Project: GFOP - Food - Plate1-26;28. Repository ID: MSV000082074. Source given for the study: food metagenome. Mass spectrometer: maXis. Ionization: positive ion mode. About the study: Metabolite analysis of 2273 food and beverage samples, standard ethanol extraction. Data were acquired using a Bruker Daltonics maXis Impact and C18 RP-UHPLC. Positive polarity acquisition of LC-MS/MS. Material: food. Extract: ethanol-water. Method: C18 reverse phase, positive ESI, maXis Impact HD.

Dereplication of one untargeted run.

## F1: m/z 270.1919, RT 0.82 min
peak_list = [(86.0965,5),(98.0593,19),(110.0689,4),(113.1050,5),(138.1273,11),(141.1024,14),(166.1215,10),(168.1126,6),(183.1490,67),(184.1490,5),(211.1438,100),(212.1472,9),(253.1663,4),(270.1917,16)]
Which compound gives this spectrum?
Ion C12H24N5O2+, likely [M+H]+ of C12H23N5O2; structure open. Likely class: Carboxylic acids and derivatives. Confidence 0.96.
Peak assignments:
270.1917: C12H24N5O2+ (precursor)
211.1438: C11H19N2O2+ (loss of CH5N3)
183.1490: C10H19N2O+ (loss of C2H5N3O)
168.1126: C8H14N3O+
166.1215: C10H16NO+
141.1024: C7H13N2O+
138.1273: C9H16N+
98.0593: C5H8NO+
86.0965: C5H12N+
Candidates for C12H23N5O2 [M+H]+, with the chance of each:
cyclo(L-Leu-Arg), CC(C)CC1NC(=O)C(CCCNC(=N)N)NC1=O 0.44
CCC(C)C1NC(=O)C(CCCNC(=N)N)NC1=O (in silico) 0.07
something else 0.49

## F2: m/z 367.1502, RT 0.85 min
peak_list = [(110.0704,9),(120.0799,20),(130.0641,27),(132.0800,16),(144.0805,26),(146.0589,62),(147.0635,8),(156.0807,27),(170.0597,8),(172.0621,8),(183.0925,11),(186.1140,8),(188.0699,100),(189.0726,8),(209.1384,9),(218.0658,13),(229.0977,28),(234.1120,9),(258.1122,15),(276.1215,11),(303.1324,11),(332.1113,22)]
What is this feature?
Tentative: 1-beta-D-Glucopyranosyl-L-tryptophan (C17H22N2O7, [M+H]+), NC(Cc1cn(C2OC(CO)C(O)C(O)C2O)c2ccccc12)C(=O)O, or a close isomer. Belongs to Nucleosides, nucleotides, and analogues / Nucleoside and nucleotide analogues.
Peak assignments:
332.1113: C17H18NO6+ (loss of H2O + NH3)
303.1324: C16H19N2O4+ (loss of CH2O2 + H2O)
276.1215: C15H18NO4+ (loss of C2H5NO3)
258.1122: C15H16NO3+
218.0658: C8H12NO6+
188.0699: C11H10NO2+
170.0597: C11H8NO+
156.0807: C11H10N+
146.0589: C9H8NO+
144.0805: C10H10N+
132.0800: C9H10N+
130.0641: C9H8N+

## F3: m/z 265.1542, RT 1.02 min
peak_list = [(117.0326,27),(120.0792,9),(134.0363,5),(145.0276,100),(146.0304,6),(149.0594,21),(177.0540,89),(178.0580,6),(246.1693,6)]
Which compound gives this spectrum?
Level 3: C14H20N2O3 | [M+H]+ | Feruloylputrescine or isomer | COc1cc(C=CC(=O)NCCCCN)ccc1O. (Phenylpropanoids and polyketides / Cinnamic acids and derivatives).
Peak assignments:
177.0540: C10H9O3+ (loss of C4H12N2)
149.0594: C9H9O2+
145.0276: C9H5O2+
117.0326: C8H5O+

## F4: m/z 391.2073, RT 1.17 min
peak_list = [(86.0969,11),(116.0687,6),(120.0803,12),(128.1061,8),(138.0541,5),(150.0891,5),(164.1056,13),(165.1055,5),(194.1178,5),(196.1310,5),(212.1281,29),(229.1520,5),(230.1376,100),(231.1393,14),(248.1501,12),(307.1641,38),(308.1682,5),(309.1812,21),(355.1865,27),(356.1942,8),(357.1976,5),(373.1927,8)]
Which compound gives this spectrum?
Ion C17H31N2O8+, likely [M+H]+ of C17H30N2O8; structure open. Likely class: Carboxylic acids and derivatives. Confidence 0.91.
Peak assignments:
307.1641: C16H23N2O4+ (loss of CH8O4)
248.1501: C14H20N2O2+•
230.1376: C11H20NO4+
212.1281: C11H18NO3+
196.1310: C11H18NO2+
164.1056: C10H14NO+
138.0541: C7H8NO2+
128.1061: C7H14NO+
120.0803: C8H10N+
86.0969: C5H12N+
Candidates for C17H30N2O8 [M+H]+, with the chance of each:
CC(C)CC(NCC(=O)C(O)C(O)C(O)CO)C(=O)N1CCCC1C(=O)O (in silico) 0.17
CCC(C)C(NCC(=O)C(O)C(O)C(O)CO)C(=O)N1CCCC1C(=O)O (in silico) 0.03
something else 0.80

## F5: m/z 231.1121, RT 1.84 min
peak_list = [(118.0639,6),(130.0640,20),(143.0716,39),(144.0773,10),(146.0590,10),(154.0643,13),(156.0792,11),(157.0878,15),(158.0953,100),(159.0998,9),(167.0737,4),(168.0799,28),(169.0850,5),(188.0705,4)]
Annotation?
[M+H]+, C13H14N2O2, c1ccc2c3c([nH]c2c1)C(C)NC(C(=O)O)C3, Tetrahydroharman-3-carboxylic acid [level 2]. Belongs to Alkaloids and derivatives > Harmala alkaloids.
Peak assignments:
188.0705: C11H10NO2+ (loss of C2H5N)
168.0799: C12H10N+ (loss of CH5NO2)
158.0953: C11H12N+ (loss of C2H3NO2)
157.0878: C11H11N+•
156.0792: C11H10N+ (loss of C2H5NO2)
154.0643: C11H8N+ (loss of C2H7NO2)
146.0590: C9H8NO+ (loss of C4H7NO)
143.0716: C10H9N+•
130.0640: C9H8N+ indolylmethyl (quinolinium)
118.0639: C8H8N+

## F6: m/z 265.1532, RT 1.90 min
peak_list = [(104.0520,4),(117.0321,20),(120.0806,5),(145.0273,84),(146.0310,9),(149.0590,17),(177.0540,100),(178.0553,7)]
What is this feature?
C14H20N2O3, seen as [M+H]+. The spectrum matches Feruloylputrescine, COc1cc(C=CC(=O)NCCCCN)ccc1O (MSI level 2).
Peak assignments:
177.0540: C10H9O3+ feruloyl acylium
149.0590: C9H9O2+ (*C=Cc1ccc(O)c(OC)c1)
145.0273: C9H5O2+
117.0321: C8H5O+

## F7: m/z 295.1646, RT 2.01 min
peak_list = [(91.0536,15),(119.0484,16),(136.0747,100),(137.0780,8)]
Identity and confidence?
H-Tyr-Leu-OH, C15H22N2O4, [M+H]+, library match (level 2). SMILES CC(C)CC(NC(=O)C(N)Cc1ccc(O)cc1)C(=O)O Ambiguous: H-Tyr-Ile-OH (CCC(C)C(NC(=O)C(N)Cc1ccc(O)cc1)C(=O)O) fits too.
Peak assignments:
136.0747: C8H10NO+
119.0484: C8H7O+
91.0536: C7H7+

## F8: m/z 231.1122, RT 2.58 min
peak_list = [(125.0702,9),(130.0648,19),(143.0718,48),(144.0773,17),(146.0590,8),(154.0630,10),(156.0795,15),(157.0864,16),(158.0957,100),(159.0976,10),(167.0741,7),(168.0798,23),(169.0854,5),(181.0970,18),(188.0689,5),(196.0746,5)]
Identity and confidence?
[M+H]+, C13H14N2O2, CC1NC(C(=O)O)Cc2c1[nH]c1ccccc21, Tetrahydroharman-3-carboxylic acid [level 2].
Peak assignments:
196.0746: C13H10NO+ (loss of H2O + NH3)
188.0689: C11H10NO2+ (loss of C2H5N)
168.0798: C12H10N+ (loss of CH5NO2)
158.0957: C11H12N+ (loss of C2H3NO2)
156.0795: C11H10N+ (loss of C2H5NO2)
146.0590: C9H8NO+ (loss of C4H7NO)
143.0718: C10H9N+•
130.0648: C9H8N+ indolylmethyl (quinolinium)

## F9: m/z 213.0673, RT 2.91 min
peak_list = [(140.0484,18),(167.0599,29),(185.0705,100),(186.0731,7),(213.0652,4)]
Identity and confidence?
No confident match or formula.

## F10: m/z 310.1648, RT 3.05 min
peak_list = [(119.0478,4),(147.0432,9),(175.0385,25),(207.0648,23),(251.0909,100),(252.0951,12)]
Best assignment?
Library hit: Sinapine; C16H24NO5; [M]+; COc1cc(C=CC(=O)OCC[N+](C)(C)C)cc(OC)c1O. Class: Phenylpropanoids and polyketides > Cinnamic acids and derivatives.
Peak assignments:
251.0909: C13H15O5+ (*CCOC(=O)C=Cc1cc(OC)c(O)c(OC)c1)
207.0648: C11H11O4+ (*C(=O)C=Cc1cc(OC)c(O)c(OC)c1)
147.0432: C9H7O2+ coumaroyl acylium
119.0478: C8H7O+

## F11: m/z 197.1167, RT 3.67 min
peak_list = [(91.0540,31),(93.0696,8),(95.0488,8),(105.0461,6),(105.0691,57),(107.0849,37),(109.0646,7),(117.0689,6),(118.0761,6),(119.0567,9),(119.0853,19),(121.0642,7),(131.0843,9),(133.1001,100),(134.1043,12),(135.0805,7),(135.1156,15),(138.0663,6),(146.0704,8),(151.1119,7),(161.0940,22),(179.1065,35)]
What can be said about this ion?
[M+H]+ of Loliolide (C11H16O3); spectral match. CC1(C)CC(O)CC2(C)OC(=O)C=C12. Compound class: Benzofurans.
Peak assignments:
179.1065: C11H15O2+ (loss of H2O)
151.1119: C10H15O+ (loss of CH2O2)
135.1156: C10H15+ (loss of CH2O3)
135.0805: C9H11O+ (loss of C2H6O2)
133.1001: C10H13+ (loss of CH2O2 + H2O)
131.0843: C10H11+ (loss of CH6O3)
121.0642: C8H9O+ (loss of C3H8O2)
119.0853: C9H11+ (loss of C2H6O3)
117.0689: C9H9+ (loss of C2H8O3)
109.0646: C7H9O+ (loss of C4H8O2)
107.0849: C8H11+ (loss of C3H6O3)
105.0691: C8H9+ (loss of C3H8O3)
95.0488: C6H7O+
93.0696: C7H9+
91.0540: C7H7+

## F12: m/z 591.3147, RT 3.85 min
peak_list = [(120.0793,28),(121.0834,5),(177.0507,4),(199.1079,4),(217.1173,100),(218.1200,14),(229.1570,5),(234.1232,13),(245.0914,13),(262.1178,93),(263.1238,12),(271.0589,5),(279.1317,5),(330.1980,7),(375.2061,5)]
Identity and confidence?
Not annotated.

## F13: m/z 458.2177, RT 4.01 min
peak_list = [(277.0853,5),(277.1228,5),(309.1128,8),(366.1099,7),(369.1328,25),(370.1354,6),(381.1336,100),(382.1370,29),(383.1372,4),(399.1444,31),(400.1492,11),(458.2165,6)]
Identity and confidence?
Unassigned.

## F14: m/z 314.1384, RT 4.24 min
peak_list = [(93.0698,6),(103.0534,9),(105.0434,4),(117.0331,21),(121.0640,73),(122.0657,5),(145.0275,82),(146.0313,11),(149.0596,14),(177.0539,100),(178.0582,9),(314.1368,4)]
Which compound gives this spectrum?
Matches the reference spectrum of feruloyltyramine. Formula C18H19NO4, ion [M+H]+, structure COc1cc(C=CC(=O)NCCc2ccc(O)cc2)ccc1O.
Peak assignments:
314.1368: C18H20NO4+ (precursor)
177.0539: C10H9O3+ feruloyl acylium
149.0596: C9H9O2+ (*C=Cc1ccc(O)c(OC)c1)
145.0275: C9H5O2+
121.0640: C8H9O+ (*CCc1ccc(O)cc1)
117.0331: C8H5O+
103.0534: C8H7+
93.0698: C7H9+

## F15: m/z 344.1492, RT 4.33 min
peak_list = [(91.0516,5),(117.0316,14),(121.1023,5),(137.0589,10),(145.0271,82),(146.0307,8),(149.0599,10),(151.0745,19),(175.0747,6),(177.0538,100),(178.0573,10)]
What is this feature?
C19H21NO5, [M+H]+: n-feruloyl-3-methoxytyramine or an isomer (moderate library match). COc1cc(C=CC(O)=NCCc2ccc(O)c(OC)c2)ccc1O.
Peak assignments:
177.0538: C10H9O3+
151.0745: C9H11O2+
145.0271: C9H5O2+

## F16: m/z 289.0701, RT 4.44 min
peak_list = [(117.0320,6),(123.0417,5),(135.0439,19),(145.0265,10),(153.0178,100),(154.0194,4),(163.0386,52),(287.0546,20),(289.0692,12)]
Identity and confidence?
Putatively Eriodictyol (C15H12O6, [M+H]+): O=C1CC(c2ccc(O)c(O)c2)Oc2cc(O)cc(O)c21 The isomer O=C1c2cc(O)cc(O)c2OCC1c1ccc(O)c(O)c1 fits about as well. Compound class: Phenylpropanoids and polyketides / Flavonoids.
Peak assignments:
289.0692: C15H13O6+ (precursor)
163.0386: C9H7O3+
153.0178: C7H5O4+
135.0439: C8H7O2+
117.0320: C8H5O+

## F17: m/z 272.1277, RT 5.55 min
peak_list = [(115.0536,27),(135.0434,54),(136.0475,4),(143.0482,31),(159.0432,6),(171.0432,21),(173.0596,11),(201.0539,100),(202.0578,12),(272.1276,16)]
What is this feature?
Putatively Piperyline (C16H17NO3, [M+H]+): O=C(C=CC=Cc1ccc2c(c1)OCO2)N1CCCC1.
Peak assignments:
272.1276: C16H18NO3+ (precursor)
201.0539: C12H9O3+ (*C(=O)C=CC=Cc1ccc2c(c1)OCO2)
173.0596: C11H9O2+ (*C=CC=Cc1ccc2c(c1)OCO2)
171.0432: C11H7O2+
159.0432: C10H7O2+
143.0482: C10H7O+
135.0434: C8H7O2+
115.0536: C9H7+

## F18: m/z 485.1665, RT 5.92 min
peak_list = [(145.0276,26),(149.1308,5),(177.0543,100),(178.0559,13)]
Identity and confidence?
Unassigned.

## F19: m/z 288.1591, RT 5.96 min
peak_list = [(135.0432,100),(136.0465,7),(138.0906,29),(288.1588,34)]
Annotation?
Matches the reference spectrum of Piperanine. Formula C17H21NO3, ion [M+H]+, structure O=C(C=CCCc1ccc2c(c1)OCO2)N1CCCCC1.
Peak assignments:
288.1588: C17H22NO3+ (precursor)
138.0906: C8H12NO+ (*C=CC(=O)N1CCCCC1)
135.0432: C8H7O2+ methylenedioxybenzyl or methoxybenzoyl

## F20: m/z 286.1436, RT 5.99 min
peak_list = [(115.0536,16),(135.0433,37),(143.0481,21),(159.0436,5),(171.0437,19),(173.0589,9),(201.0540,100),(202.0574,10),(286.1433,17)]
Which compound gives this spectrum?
Piperine, C17H19NO3, [M+H]+, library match (level 2). SMILES O=C(C=CC=Cc1ccc2c(c1)OCO2)N1CCCCC1. Compound class: Alkaloids and derivatives.
Peak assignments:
286.1433: C17H20NO3+ (precursor)
201.0540: C12H9O3+ (*C(=O)C=CC=Cc1ccc2c(c1)OCO2)
173.0589: C11H9O2+ (*C=CC=Cc1ccc2c(c1)OCO2)
171.0437: C11H7O2+
159.0436: C10H7O2+
143.0481: C10H7O+
135.0433: C8H7O2+
115.0536: C9H7+

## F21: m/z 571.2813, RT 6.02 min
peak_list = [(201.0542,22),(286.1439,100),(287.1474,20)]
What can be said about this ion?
Composition C34H39N2O6+; not identified further. Likely class: Benzodioxoles. Confidence 1.00.
Peak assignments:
286.1439: C20H18N2+•
201.0542: C12H9O3+

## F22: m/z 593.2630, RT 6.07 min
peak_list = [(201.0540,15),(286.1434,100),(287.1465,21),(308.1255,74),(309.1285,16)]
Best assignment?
Composition C34H38N2NaO6+; not identified further. This ion alone may not settle the call. Confidence 0.97.
Peak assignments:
286.1434: C17H20NO3+
201.0540: C12H9O3+

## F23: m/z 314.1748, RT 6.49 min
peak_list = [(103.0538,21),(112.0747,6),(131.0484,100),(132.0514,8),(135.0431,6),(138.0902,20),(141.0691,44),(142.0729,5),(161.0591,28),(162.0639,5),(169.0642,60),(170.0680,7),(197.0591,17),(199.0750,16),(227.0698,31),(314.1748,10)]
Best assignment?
Composition C19H24NO3+; not identified further. Likely class: Benzodioxoles. Confidence 1.00.
Peak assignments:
314.1748: C19H24NO3+ (precursor)
227.0698: C14H11O3+ (loss of C5H13N)
199.0750: C13H11O2+
197.0591: C13H9O2+
169.0642: C12H9O+
161.0591: C10H9O2+
141.0691: C11H9+
138.0902: C8H12NO+
135.0431: C8H7O2+
131.0484: C9H7O+
112.0747: C6H10NO+
103.0538: C8H7+

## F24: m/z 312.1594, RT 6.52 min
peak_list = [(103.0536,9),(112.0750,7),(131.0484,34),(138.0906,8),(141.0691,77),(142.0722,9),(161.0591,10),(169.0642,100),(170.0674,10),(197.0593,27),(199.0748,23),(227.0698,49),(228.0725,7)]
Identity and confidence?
Composition C19H22NO3+; not identified further. Likely class: Benzodioxoles. Confidence 1.00.
Peak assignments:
227.0698: C14H11O3+ (loss of C5H11N)
199.0748: C13H11O2+
197.0593: C13H9O2+
169.0642: C12H9O+
161.0591: C10H9O2+
141.0691: C11H9+
138.0906: C8H12NO+
131.0484: C9H7O+
112.0750: C6H10NO+
103.0536: C8H7+

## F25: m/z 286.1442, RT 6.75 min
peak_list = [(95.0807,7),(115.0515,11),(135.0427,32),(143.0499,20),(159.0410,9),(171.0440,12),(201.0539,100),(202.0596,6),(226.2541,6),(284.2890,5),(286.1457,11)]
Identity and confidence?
Ion formula probably C17H20NO3+. Possibly formed in the source. Confidence 0.86.
Peak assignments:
201.0539: C12H9O3+ (loss of C5H11N)
171.0440: C11H7O2+
135.0427: C8H7O2+
